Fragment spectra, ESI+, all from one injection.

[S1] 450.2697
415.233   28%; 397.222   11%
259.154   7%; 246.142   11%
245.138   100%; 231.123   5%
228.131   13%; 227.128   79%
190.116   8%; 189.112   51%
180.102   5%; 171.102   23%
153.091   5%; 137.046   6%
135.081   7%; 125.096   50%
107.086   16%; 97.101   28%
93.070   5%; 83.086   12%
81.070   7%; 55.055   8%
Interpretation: Ion formula probably C21H40NO9+. RT 241 s.

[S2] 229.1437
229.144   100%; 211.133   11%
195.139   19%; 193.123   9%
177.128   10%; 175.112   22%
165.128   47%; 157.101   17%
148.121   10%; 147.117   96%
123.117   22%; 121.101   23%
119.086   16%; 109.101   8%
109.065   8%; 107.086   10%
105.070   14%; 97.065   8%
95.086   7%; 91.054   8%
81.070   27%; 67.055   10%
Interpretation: [M+H]+ of C12H20O4. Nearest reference: FA 12:2;O2; the fit is partial. Only the carbons, unsaturation and extra oxygens of the chain are known. (fatty acid). RT 222 s.

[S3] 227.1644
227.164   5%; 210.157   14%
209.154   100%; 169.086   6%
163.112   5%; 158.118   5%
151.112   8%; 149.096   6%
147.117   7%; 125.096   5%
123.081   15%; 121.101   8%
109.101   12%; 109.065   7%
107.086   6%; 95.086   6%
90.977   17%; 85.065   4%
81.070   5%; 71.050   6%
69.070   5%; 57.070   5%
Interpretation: The ion is C13H23O3+. RT 226 s.

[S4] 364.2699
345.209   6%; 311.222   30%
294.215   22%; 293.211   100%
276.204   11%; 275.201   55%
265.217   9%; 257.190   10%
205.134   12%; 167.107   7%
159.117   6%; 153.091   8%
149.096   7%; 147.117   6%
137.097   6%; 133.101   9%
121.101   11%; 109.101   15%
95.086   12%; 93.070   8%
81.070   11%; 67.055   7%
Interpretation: C18H38NO6+; most likely C18H34O6 as [M+NH4]+. No structure assigned. Likely class: Fatty Acyls. RT 228 s.
Ranked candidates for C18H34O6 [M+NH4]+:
Phloionic acid, O=C(O)CCCCCCCC(O)C(O)CCCCCCCC(=O)O, p=0.46
other, p=0.54

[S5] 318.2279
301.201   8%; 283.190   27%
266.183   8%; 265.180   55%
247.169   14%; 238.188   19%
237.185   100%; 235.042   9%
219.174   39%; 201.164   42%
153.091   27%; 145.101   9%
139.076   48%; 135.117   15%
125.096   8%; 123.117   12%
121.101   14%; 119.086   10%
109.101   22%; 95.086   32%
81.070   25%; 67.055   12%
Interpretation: Peaks explained: 265.180 C16H25O3+, 237.185 C15H25O2+. C16H32NO5+; most likely C16H28O5 as [M+NH4]+. No structure assigned. RT 243 s.

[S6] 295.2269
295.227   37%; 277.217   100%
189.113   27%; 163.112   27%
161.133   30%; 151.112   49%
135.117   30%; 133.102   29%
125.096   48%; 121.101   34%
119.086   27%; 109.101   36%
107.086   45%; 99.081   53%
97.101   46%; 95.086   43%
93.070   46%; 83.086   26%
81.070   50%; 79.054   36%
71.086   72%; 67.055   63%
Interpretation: The ion is C18H31O3+. RT 232 s.

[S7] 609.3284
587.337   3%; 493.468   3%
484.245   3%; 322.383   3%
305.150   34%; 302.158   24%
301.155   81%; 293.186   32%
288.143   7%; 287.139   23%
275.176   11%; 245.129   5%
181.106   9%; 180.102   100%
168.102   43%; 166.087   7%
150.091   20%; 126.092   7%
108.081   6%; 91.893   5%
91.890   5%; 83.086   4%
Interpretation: Fragments: 301.155 C17H21N2O3+, 180.102 C10H14NO2+. C33H45N4O7+; most likely C33H44N4O7 as [M+H]+. No structure assigned. Likely class: Tetrapyrroles and derivatives. RT 240 s.

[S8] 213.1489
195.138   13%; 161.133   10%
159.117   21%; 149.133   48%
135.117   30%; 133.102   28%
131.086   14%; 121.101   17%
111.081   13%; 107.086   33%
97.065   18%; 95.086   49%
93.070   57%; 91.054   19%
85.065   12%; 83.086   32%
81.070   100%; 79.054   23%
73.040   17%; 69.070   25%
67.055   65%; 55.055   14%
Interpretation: The ion is C12H21O3+. RT 232 s.

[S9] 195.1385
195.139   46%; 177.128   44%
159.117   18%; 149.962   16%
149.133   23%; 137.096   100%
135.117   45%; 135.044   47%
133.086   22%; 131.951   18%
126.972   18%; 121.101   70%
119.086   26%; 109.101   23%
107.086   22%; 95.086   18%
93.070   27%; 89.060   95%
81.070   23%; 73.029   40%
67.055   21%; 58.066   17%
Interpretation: The ion is C12H19O2+. RT 217 s.

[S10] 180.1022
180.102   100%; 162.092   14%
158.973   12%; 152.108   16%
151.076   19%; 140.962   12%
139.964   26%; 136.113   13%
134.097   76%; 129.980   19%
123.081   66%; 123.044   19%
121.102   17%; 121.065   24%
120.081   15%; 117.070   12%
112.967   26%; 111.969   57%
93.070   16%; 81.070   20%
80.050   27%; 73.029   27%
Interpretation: Fragment formulas: 134.097 C9H12N+, 123.081 C8H11O+. The ion is C10H14NO2+. May be an in-source fragment. RT 232 s.

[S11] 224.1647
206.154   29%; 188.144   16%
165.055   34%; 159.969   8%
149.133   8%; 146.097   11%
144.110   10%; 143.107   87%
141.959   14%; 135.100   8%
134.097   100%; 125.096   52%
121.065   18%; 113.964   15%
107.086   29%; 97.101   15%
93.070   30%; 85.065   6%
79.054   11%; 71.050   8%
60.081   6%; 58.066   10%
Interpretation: C13H22NO2+; most likely C13H21NO2 as [M+H]+. No structure assigned. RT 233 s.

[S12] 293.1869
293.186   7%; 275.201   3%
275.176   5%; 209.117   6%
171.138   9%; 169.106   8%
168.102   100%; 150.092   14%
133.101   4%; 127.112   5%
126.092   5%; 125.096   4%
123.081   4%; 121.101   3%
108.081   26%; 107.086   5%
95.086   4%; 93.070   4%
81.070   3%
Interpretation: The ion is C16H25N2O3+. May be an in-source fragment. RT 215 s.

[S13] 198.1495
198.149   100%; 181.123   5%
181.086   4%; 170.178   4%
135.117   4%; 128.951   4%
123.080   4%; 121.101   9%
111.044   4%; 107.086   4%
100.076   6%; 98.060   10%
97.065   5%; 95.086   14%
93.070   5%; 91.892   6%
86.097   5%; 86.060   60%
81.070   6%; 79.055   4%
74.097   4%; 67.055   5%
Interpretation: Main product ions: 121.101 C9H13+, 100.076 C5H10NO+, 98.060 C5H8NO+, 95.086 C7H11+, 86.060 C4H8NO+, 81.070 C6H9+. The ion is C11H20NO2+. RT 215 s.

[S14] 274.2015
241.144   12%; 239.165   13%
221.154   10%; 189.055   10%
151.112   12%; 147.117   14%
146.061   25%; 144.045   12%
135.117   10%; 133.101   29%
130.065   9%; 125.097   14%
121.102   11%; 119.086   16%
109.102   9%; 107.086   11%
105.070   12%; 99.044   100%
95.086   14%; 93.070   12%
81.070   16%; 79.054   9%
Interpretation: C14H28NO4+; most likely C14H24O4 as [M+NH4]+. No structure assigned. RT 222 s.

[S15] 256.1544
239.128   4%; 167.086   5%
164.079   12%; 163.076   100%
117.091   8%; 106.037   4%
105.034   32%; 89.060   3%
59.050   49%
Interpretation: C13H22NO4+; most likely C13H18O4 as [M+NH4]+. No structure assigned. Likely class: Benzene and substituted derivatives. RT 236 s.
Ranked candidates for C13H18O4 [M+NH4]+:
1-(2-hydroxypropoxy)propan-2-yl benzoate, CC(O)COCC(C)OC(=O)c1ccccc1, p=0.13
1-(1-hydroxypropan-2-yloxy)propan-2-yl benzoate, CC(CO)OCC(C)OC(=O)c1ccccc1, p=0.10
2-(2-hydroxypropoxy)propyl benzoate, CC(O)COC(C)COC(=O)c1ccccc1, p=0.04
2-(1-hydroxypropan-2-yloxy)propyl benzoate, CC(CO)OC(C)COC(=O)c1ccccc1, p=0.03
other, p=0.70

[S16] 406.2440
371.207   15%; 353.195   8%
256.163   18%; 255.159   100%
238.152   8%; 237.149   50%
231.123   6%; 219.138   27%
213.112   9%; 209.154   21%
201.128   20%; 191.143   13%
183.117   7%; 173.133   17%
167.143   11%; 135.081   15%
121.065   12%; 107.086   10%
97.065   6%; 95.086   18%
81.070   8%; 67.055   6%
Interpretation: C19H36NO8+; most likely C19H32O8 as [M+NH4]+. No structure assigned. RT 224 s.

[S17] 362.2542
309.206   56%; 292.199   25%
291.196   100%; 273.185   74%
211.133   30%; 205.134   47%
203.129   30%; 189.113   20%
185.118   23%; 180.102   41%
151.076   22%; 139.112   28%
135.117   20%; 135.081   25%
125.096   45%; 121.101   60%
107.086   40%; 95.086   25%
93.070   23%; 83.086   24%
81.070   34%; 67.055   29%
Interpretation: The ion is C18H36NO6+. RT 220 s.

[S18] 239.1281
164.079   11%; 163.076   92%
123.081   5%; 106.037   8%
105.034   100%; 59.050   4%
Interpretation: C13H19O4+; most likely C13H18O4 as [M+H]+. No structure assigned. RT 226 s.
Ranked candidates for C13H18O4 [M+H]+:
2-[2-(2-methoxyethoxy)ethoxy]-1-phenylethanone, COCCOCCOCC(=O)c1ccccc1, p=0.14
1-(2-hydroxypropoxy)propan-2-yl benzoate, CC(O)COCC(C)OC(=O)c1ccccc1, p=0.09
other, p=0.77

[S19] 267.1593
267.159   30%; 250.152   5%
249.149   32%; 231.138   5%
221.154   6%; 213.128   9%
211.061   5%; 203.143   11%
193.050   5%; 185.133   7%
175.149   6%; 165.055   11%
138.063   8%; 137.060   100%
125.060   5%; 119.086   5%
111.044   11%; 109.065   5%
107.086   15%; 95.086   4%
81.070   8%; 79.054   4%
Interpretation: Assigned ions: 249.149 C15H21O3+, 203.143 C14H19O+, 165.055 C9H9O3+, 137.060 C8H9O2+, 111.044 C6H7O2+, 107.086 C8H11+. The ion is C15H23O4+. RT 231 s.

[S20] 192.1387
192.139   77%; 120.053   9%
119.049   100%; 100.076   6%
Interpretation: Losses: C4H11N (diethylamine) to 119.049. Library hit: DEET; C12H17NO; [M+H]+; CCN(CC)C(=O)c1cccc(C)c1. Stereochemistry is not determined. Belongs to Benzene and substituted derivatives. RT 239 s.

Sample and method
Source: Homo sapiens
MS platform: Q Exactive
Study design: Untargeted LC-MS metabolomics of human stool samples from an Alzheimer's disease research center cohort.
Material: stool
Project: U19 Stanford ADRC Samples
